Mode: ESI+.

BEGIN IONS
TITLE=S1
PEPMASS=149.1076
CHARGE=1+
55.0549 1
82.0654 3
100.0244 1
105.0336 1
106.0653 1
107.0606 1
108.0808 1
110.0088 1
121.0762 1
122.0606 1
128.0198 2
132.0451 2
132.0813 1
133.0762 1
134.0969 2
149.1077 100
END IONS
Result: Composition C9H13N2+; not identified further. RT = 0.7 min.
Assigned peaks: 149.1077 = C9H13N2+ (precursor); 133.0762 = C8H9N2+ (loss of CH4); 132.0813 = C9H10N+ (loss of NH3); 121.0762 = C7H9N2+ (loss of C2H4); 108.0808 = C7H10N+ (loss of C2H3N); 107.0606 = C6H7N2+ (loss of C3H6); 106.0653 = C7H8N+ (loss of C2H5N); 82.0654 = C5H8N+ (loss of C4H5N); 55.0549 = C4H7+ (loss of C5H6N2)

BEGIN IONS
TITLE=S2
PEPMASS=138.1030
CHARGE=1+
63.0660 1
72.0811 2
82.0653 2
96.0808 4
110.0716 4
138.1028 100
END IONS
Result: Likely formula C7H11N3 ([M+H]+, ion C7H12N3+). RT = 0.7 min.
Possible structures (probability): 4,5,6,7-tetrahydro-1H-benzimidazol-2-amine, Nc1nc2c([nH]1)CCCC2 as [M+H]+, p=0.18; 2,3,4,7,8,9-hexahydropyrimido[1,2-a]pyrimidin-5-ium, C1=[N+]2CCCN=C2NCC1 as [M]+, p=0.04; none of these, p=0.78
Assigned peaks: 138.1028 = C7H12N3+ (precursor); 110.0716 = C5H8N3+ (loss of C2H4); 96.0808 = C6H10N+ (loss of CH2N2); 82.0653 = C5H8N+ (loss of C2H4N2); 72.0811 = C4H10N+ (loss of C3H2N2)

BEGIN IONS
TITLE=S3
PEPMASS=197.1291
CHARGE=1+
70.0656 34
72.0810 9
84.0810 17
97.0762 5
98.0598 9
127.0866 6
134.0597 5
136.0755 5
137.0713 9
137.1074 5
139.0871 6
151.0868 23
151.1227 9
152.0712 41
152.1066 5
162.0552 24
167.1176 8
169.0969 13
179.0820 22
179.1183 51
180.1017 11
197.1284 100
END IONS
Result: Composition C10H17N2O2+; not identified further. RT = 0.7 min.
Assigned peaks: 197.1284 = C10H17N2O2+ (precursor); 180.1017 = C10H14NO2+ (loss of NH3); 179.1183 = C10H15N2O+ (loss of H2O); 169.0969 = C8H13N2O2+ (loss of C2H4); 167.1176 = C9H15N2O+ (loss of CH2O); 152.1066 = C9H14NO+ (loss of CH3NO); 152.0712 = C8H10NO2+ (loss of C2H7N); 151.1227 = C9H15N2+ (loss of CH2O2); 151.0868 = C8H11N2O+ (loss of C2H6O); 139.0871 = C7H11N2O+ (loss of C3H6O); 137.1074 = C8H13N2+ (loss of C2H4O2); 137.0713 = C7H9N2O+ (loss of C3H8O); 136.0755 = C8H10NO+ (loss of C2H7NO); 134.0597 = C8H8NO+ (loss of C2H9NO); 127.0866 = C6H11N2O+ (loss of C4H6O); 98.0598 = C5H8NO+ (loss of C5H9NO); 97.0762 = C5H9N2+; 84.0810 = C5H10N+; 72.0810 = C4H10N+; 70.0656 = C4H8N+

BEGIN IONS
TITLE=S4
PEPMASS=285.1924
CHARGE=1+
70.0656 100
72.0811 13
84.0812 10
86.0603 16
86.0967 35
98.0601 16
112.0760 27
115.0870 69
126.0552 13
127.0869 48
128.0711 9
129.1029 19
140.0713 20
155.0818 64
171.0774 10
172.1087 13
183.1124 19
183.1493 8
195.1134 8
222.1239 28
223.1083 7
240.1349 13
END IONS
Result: Likely formula C13H24N4O3 ([M+H]+, ion C13H25N4O3+). RT = 0.7 min.
Assigned peaks: 240.1349 = C11H18N3O3+ (loss of C2H7N); 222.1239 = C11H16N3O2+ (loss of C2H9NO); 195.1134 = C10H15N2O2+ (loss of C3H10N2O); 183.1493 = C10H19N2O+; 183.1124 = C9H15N2O2+; 172.1087 = C7H14N3O2+; 171.0774 = C7H11N2O3+; 155.0818 = C7H11N2O2+; 140.0713 = C7H10NO2+; 129.1029 = C6H13N2O+; 128.0711 = C6H10NO2+; 127.0869 = C6H11N2O+; 126.0552 = C6H8NO2+; 115.0870 = C5H11N2O+; 112.0760 = C6H10NO+; 98.0601 = C5H8NO+; 86.0967 = C5H12N+; 86.0603 = C4H8NO+; 84.0812 = C5H10N+; 72.0811 = C4H10N+; 70.0656 = C4H8N+

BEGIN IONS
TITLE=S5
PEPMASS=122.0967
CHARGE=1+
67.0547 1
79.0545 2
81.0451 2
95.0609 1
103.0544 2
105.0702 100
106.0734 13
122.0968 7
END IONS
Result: Composition C8H12N+; not identified further. RT = 0.7 min.
Assigned peaks: 122.0968 = C8H12N+ (precursor); 105.0702 = C8H9+ (loss of NH3)

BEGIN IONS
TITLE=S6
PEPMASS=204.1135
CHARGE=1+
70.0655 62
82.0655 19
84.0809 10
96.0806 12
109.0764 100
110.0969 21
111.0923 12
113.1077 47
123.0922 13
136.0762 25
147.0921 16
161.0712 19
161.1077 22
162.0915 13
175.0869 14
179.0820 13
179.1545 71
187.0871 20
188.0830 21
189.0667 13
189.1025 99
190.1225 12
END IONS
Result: Composition C11H14N3O+; not identified further. This ion alone may not settle the call. RT = 0.7 min.
Assigned peaks: 188.0830 = C10H10N3O+ (loss of CH4); 187.0871 = C11H11N2O+ (loss of NH3); 175.0869 = C10H11N2O+ (loss of CH3N); 162.0915 = C10H12NO+ (loss of CH2N2); 161.1077 = C10H13N2+ (loss of HNCO); 161.0712 = C9H9N2O+ (loss of C2H5N); 147.0921 = C9H11N2+ (loss of C2H3NO); 136.0762 = C8H10NO+ (loss of C3H4N2); 123.0922 = C7H11N2+ (loss of C4H3NO); 111.0923 = C6H11N2+ (loss of C5H3NO); 110.0969 = C7H12N+ (loss of C4H2N2O); 109.0764 = C6H9N2+ (loss of C5H5NO); 96.0806 = C6H10N+; 84.0809 = C5H10N+; 82.0655 = C5H8N+; 70.0655 = C4H8N+

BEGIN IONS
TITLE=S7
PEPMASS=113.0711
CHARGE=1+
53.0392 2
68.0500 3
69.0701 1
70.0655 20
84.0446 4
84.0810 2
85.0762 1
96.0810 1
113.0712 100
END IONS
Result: Likely formula C5H8N2O ([M+H]+, ion C5H9N2O+). RT = 0.7 min.
Possible structures for C5H8N2O [M+H]+ (probability): 4-methyl-5,6-dihydro-1H-pyrimidin-2-one, CC1=NC(=O)NCC1, p=0.12; none of these, p=0.88
Assigned peaks: 113.0712 = C5H9N2O+ (precursor); 85.0762 = C4H9N2+ (loss of CO); 84.0446 = C4H6NO+ (loss of CH3N); 70.0655 = C4H8N+ (loss of HNCO); 68.0500 = C4H6N+ (loss of CH3NO); 53.0392 = C4H5+ (loss of CH4N2O)

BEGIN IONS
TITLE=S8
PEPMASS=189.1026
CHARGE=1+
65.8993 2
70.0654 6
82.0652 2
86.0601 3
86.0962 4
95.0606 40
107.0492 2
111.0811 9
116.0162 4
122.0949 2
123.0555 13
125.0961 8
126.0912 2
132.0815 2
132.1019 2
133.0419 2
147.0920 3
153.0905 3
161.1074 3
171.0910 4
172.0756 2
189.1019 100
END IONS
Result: Best ion formula, uncertain: C11H13N2O+. RT = 0.7 min.
Assigned peaks: 189.1019 = C11H13N2O+ (precursor); 172.0756 = C11H10NO+ (loss of NH3); 161.1074 = C10H13N2+ (loss of CO); 147.0920 = C9H11N2+ (loss of C2H2O); 132.0815 = C9H10N+ (loss of C2H3NO); 123.0555 = C6H7N2O+ (loss of C5H6); 111.0811 = C7H11O+ (loss of C4H2N2); 107.0492 = C7H7O+ (loss of C4H6N2); 95.0606 = C5H7N2+ (loss of C6H6O); 86.0601 = C4H8NO+; 70.0654 = C4H8N+

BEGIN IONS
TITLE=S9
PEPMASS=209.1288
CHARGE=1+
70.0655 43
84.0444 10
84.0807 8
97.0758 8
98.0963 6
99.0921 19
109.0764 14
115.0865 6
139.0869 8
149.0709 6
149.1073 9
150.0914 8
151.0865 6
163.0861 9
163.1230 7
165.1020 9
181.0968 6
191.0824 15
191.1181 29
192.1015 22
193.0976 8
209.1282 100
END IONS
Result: Composition C11H17N2O2+; not identified further. RT = 0.7 min.
Assigned peaks: 209.1282 = C11H17N2O2+ (precursor); 193.0976 = C10H13N2O2+ (loss of CH4); 192.1015 = C11H14NO2+ (loss of NH3); 191.1181 = C11H15N2O+ (loss of H2O); 181.0968 = C9H13N2O2+ (loss of C2H4); 165.1020 = C9H13N2O+ (loss of C2H4O); 163.1230 = C10H15N2+ (loss of CH2O2); 163.0861 = C9H11N2O+ (loss of C2H6O); 151.0865 = C8H11N2O+ (loss of C3H6O); 150.0914 = C9H12NO+ (loss of C2H5NO); 149.1073 = C9H13N2+ (loss of C2H4O2); 149.0709 = C8H9N2O+ (loss of C3H8O); 139.0869 = C7H11N2O+ (loss of C4H6O); 115.0865 = C5H11N2O+ (loss of C6H6O); 109.0764 = C6H9N2+; 99.0921 = C5H11N2+; 98.0963 = C6H12N+; 97.0758 = C5H9N2+; 84.0807 = C5H10N+; 84.0444 = C4H6NO+; 70.0655 = C4H8N+

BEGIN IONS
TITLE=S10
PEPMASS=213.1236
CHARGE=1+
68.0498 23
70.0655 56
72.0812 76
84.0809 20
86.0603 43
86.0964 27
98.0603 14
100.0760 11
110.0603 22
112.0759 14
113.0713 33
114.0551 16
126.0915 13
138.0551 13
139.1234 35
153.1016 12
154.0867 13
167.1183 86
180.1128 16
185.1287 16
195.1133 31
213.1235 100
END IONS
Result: Likely formula C10H16N2O3 ([M+H]+, ion C10H17N2O3+). RT = 0.8 min.
Assigned peaks: 213.1235 = C10H17N2O3+ (precursor); 195.1133 = C10H15N2O2+ (loss of H2O); 185.1287 = C9H17N2O2+ (loss of CO); 167.1183 = C9H15N2O+ (loss of CH2O2); 154.0867 = C8H12NO2+ (loss of C2H5NO); 153.1016 = C8H13N2O+ (loss of C2H4O2); 139.1234 = C8H15N2+ (loss of C2H2O3); 138.0551 = C7H8NO2+ (loss of C3H9NO); 126.0915 = C7H12NO+ (loss of C3H5NO2); 114.0551 = C5H8NO2+ (loss of C5H9NO); 113.0713 = C5H9N2O+; 112.0759 = C6H10NO+; 110.0603 = C6H8NO+; 100.0760 = C5H10NO+; 98.0603 = C5H8NO+; 86.0964 = C5H12N+; 86.0603 = C4H8NO+; 84.0809 = C5H10N+; 72.0812 = C4H10N+; 70.0655 = C4H8N+; 68.0498 = C4H6N+

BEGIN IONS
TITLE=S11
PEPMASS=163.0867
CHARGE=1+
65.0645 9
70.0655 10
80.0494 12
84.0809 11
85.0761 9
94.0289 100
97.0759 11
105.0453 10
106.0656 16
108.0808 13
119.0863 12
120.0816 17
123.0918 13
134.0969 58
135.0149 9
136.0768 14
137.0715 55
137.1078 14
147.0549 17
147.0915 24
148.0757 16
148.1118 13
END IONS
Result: Composition C9H11N2O+; not identified further. RT = 0.8 min.
Assigned peaks: 147.0549 = C8H7N2O+ (loss of CH4); 137.0715 = C7H9N2O+ (loss of C2H2); 136.0768 = C8H10NO+ (loss of HCN); 120.0816 = C8H10N+ (loss of HNCO); 108.0808 = C7H10N+ (loss of C2HNO); 106.0656 = C7H8N+ (loss of C2H3NO); 105.0453 = C6H5N2+ (loss of C3H6O); 97.0759 = C5H9N2+ (loss of C4H2O); 94.0289 = C5H4NO+ (loss of C4H7N); 80.0494 = C5H6N+ (loss of C4H5NO); 70.0655 = C4H8N+ (loss of C5H3NO)

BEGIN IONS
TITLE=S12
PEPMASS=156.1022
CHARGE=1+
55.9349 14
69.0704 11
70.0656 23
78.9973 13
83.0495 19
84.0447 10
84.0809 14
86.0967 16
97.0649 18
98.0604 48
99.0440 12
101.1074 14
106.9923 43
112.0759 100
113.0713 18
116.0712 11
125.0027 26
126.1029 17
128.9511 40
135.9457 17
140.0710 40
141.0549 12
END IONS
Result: Composition C8H14NO2+; not identified further. RT = 0.8 min.
Assigned peaks: 140.0710 = C7H10NO2+ (loss of CH4); 116.0712 = C5H10NO2+ (loss of C3H4); 112.0759 = C6H10NO+ (loss of C2H4O); 99.0440 = C5H7O2+ (loss of C3H7N); 98.0604 = C5H8NO+ (loss of C3H6O); 97.0649 = C6H9O+ (loss of C2H5NO); 86.0967 = C5H12N+ (loss of C3H2O2); 84.0809 = C5H10N+ (loss of C3H4O2); 84.0447 = C4H6NO+ (loss of C4H8O); 83.0495 = C5H7O+ (loss of C3H7NO); 70.0656 = C4H8N+ (loss of C4H6O2); 69.0704 = C5H9+ (loss of C3H5NO2)

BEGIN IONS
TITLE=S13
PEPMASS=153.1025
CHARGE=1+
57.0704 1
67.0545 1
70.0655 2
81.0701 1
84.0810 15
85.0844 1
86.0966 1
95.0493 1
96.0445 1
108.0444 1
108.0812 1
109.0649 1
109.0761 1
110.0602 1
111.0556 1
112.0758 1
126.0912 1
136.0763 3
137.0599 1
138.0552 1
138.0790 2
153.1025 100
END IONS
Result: Composition C8H13N2O+; not identified further. RT = 0.8 min.
Assigned peaks: 153.1025 = C8H13N2O+ (precursor); 138.0790 = C7H10N2O+•; 136.0763 = C8H10NO+ (loss of NH3); 126.0912 = C7H12NO+ (loss of HCN); 112.0758 = C6H10NO+ (loss of C2H3N); 111.0556 = C5H7N2O+ (loss of C3H6); 110.0602 = C6H8NO+ (loss of C2H5N); 109.0761 = C6H9N2+ (loss of C2H4O); 109.0649 = C7H9O+ (loss of CH4N2); 108.0812 = C7H10N+ (loss of CH3NO); 108.0444 = C6H6NO+ (loss of C2H7N); 96.0445 = C5H6NO+ (loss of C3H7N); 95.0493 = C6H7O+ (loss of C2H6N2); 86.0966 = C5H12N+ (loss of C3HNO); 84.0810 = C5H10N+ (loss of C3H3NO); 81.0701 = C6H9+ (loss of C2H4N2O); 70.0655 = C4H8N+ (loss of C4H5NO); 67.0545 = C5H7+ (loss of C3H6N2O); 57.0704 = C4H9+ (loss of C4H4N2O)

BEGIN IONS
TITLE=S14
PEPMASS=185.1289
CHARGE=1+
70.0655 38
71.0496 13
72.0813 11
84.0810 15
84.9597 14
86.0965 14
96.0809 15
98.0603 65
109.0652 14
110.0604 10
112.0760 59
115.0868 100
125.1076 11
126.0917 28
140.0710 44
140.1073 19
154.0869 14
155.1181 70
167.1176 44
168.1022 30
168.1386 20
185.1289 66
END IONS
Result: Composition C9H17N2O2+; not identified further. RT = 0.8 min.
Assigned peaks: 185.1289 = C9H17N2O2+ (precursor); 168.1022 = C9H14NO2+ (loss of NH3); 167.1176 = C9H15N2O+ (loss of H2O); 155.1181 = C8H15N2O+ (loss of CH2O); 154.0869 = C8H12NO2+ (loss of CH5N); 140.1073 = C8H14NO+ (loss of CH3NO); 140.0710 = C7H10NO2+ (loss of C2H7N); 126.0917 = C7H12NO+ (loss of C2H5NO); 125.1076 = C7H13N2+ (loss of C2H4O2); 115.0868 = C5H11N2O+ (loss of C4H6O); 112.0760 = C6H10NO+ (loss of C3H7NO); 110.0604 = C6H8NO+ (loss of C3H9NO); 109.0652 = C7H9O+ (loss of C2H8N2O); 98.0603 = C5H8NO+ (loss of C4H9NO); 96.0809 = C6H10N+ (loss of C3H7NO2); 86.0965 = C5H12N+ (loss of C4H5NO2); 84.0810 = C5H10N+; 72.0813 = C4H10N+; 71.0496 = C4H7O+; 70.0655 = C4H8N+

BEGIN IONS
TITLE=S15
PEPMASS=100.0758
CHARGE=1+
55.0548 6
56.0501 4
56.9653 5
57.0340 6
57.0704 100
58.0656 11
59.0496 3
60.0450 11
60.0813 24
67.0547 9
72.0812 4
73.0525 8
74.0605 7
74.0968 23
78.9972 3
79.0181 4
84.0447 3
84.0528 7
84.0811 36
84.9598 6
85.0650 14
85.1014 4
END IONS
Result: Composition C5H10NO+; not identified further. RT = 0.8 min.
Possible structures (probability): Butyl isocyanate, CCCCN=C=O as [M+H]+, p=0.15; Cyclopentenone, O=C1C=CCC1 as [M+NH4]+, p=0.04; none of these, p=0.81
Assigned peaks: 74.0605 = C3H8NO+ (loss of C2H2); 60.0450 = C2H6NO+ (loss of C3H4); 58.0656 = C3H8N+ (loss of C2H2O); 57.0704 = C4H9+ (loss of HNCO); 57.0340 = C3H5O+ (loss of C2H5N); 56.0501 = C3H6N+ (loss of C2H4O); 55.0548 = C4H7+ (loss of CH3NO)

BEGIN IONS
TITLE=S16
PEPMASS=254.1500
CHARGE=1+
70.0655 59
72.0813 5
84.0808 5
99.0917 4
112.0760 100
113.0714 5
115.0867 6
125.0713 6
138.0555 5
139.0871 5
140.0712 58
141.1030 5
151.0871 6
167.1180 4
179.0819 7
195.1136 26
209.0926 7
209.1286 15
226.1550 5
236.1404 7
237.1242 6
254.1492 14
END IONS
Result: Likely formula C12H19N3O3 ([M+H]+, ion C12H20N3O3+). RT = 0.8 min.
Possible structures for C12H19N3O3 [M+H]+ (probability): CC(=O)N1CCCC1C(=O)N1CCCC1C(N)=O, p=0.49; CC=C(NC(=O)C1CCCN1C(C)=O)C(=O)NC, p=0.03; none of these, p=0.48
Assigned peaks: 254.1492 = C12H20N3O3+ (precursor); 237.1242 = C12H17N2O3+ (loss of NH3); 236.1404 = C12H18N3O2+ (loss of H2O); 226.1550 = C11H20N3O2+ (loss of CO); 209.1286 = C11H17N2O2+ (loss of CH3NO); 209.0926 = C10H13N2O3+ (loss of C2H7N); 195.1136 = C10H15N2O2+ (loss of C2H5NO); 179.0819 = C9H11N2O2+ (loss of C3H9NO); 167.1180 = C9H15N2O+ (loss of C3H5NO2); 151.0871 = C8H11N2O+; 141.1030 = C7H13N2O+; 140.0712 = C7H10NO2+; 139.0871 = C7H11N2O+; 138.0555 = C7H8NO2+; 125.0713 = C6H9N2O+; 115.0867 = C5H11N2O+; 113.0714 = C5H9N2O+; 112.0760 = C6H10NO+; 84.0808 = C5H10N+; 72.0813 = C4H10N+; 70.0655 = C4H8N+

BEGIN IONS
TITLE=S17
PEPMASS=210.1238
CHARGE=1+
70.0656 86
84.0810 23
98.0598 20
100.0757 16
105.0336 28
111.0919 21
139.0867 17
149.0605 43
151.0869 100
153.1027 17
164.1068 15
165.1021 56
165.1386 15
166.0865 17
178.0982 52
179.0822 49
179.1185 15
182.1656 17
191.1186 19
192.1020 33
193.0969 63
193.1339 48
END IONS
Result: Not annotated. RT = 0.8 min

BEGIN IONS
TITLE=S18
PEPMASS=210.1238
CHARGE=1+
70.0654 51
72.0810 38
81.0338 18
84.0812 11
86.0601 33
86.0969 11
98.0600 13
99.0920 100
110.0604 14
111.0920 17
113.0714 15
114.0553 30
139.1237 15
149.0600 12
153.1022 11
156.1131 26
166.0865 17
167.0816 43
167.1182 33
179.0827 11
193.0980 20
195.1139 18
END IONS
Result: Best ion formula, uncertain: C10H16N3O2+. RT = 0.8 min.
Assigned peaks: 193.0980 = C10H13N2O2+ (loss of NH3); 179.0827 = C9H11N2O2+ (loss of CH5N); 167.1182 = C9H15N2O+ (loss of HNCO); 167.0816 = C8H11N2O2+ (loss of C2H5N); 166.0865 = C9H12NO2+ (loss of CH4N2); 156.1131 = C7H14N3O+ (loss of C3H2O); 153.1022 = C8H13N2O+ (loss of C2H3NO); 149.0600 = C9H9O2+ (loss of CH7N3); 139.1237 = C8H15N2+ (loss of C2HNO2); 114.0553 = C5H8NO2+ (loss of C5H8N2); 113.0714 = C5H9N2O+ (loss of C5H7NO); 111.0920 = C6H11N2+ (loss of C4H5NO2); 110.0604 = C6H8NO+; 99.0920 = C5H11N2+; 98.0600 = C5H8NO+; 86.0969 = C5H12N+; 86.0601 = C4H8NO+; 84.0812 = C5H10N+; 81.0338 = C5H5O+; 72.0810 = C4H10N+; 70.0654 = C4H8N+

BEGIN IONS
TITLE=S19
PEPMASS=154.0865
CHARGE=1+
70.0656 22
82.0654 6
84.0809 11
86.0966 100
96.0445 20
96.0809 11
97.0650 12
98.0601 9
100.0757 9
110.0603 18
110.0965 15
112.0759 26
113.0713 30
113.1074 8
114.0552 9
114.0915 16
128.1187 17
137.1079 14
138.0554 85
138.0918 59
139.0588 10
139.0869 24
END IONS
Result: Composition C8H12NO2+; not identified further. RT = 0.8 min.
Assigned peaks: 138.0554 = C7H8NO2+ (loss of CH4); 114.0552 = C5H8NO2+ (loss of C3H4); 112.0759 = C6H10NO+ (loss of C2H2O); 110.0965 = C7H12N+ (loss of CO2); 110.0603 = C6H8NO+ (loss of C2H4O); 100.0757 = C5H10NO+ (loss of C3H2O); 98.0601 = C5H8NO+ (loss of C3H4O); 97.0650 = C6H9O+ (loss of C2H3NO); 96.0809 = C6H10N+ (loss of C2H2O2); 96.0445 = C5H6NO+ (loss of C3H6O); 84.0809 = C5H10N+ (loss of C3H2O2); 82.0654 = C5H8N+ (loss of C3H4O2); 70.0656 = C4H8N+ (loss of C4H4O2)

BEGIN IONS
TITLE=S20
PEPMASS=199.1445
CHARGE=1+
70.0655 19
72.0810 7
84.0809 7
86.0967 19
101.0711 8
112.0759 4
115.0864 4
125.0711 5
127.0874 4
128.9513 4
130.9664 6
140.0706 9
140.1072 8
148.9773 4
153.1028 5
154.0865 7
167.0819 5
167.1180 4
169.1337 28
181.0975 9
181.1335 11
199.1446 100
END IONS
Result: Best ion formula, uncertain: C10H19N2O2+. RT = 0.8 min.
Assigned peaks: 199.1446 = C10H19N2O2+ (precursor); 181.1335 = C10H17N2O+ (loss of H2O); 169.1337 = C9H17N2O+ (loss of CH2O); 167.1180 = C9H15N2O+ (loss of CH4O); 154.0865 = C8H12NO2+ (loss of C2H7N); 153.1028 = C8H13N2O+ (loss of C2H6O); 140.1072 = C8H14NO+ (loss of C2H5NO); 140.0706 = C7H10NO2+ (loss of C3H9N); 127.0874 = C6H11N2O+ (loss of C4H8O); 125.0711 = C6H9N2O+ (loss of C4H10O); 115.0864 = C5H11N2O+ (loss of C5H8O); 112.0759 = C6H10NO+ (loss of C4H9NO); 101.0711 = C4H9N2O+ (loss of C6H10O); 86.0967 = C5H12N+; 84.0809 = C5H10N+; 72.0810 = C4H10N+; 70.0655 = C4H8N+

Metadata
Organism: Homo sapiens
Acquired on: Q Exactive
Study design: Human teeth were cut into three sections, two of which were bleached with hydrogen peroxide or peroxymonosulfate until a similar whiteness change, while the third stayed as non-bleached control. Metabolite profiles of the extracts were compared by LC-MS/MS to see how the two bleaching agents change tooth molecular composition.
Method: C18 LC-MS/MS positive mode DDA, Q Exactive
Material: tooth crown (enamel and dentin)
Treatment: hydrogen peroxide bleaching
Study: phase 3 300 human teeth samples
Repository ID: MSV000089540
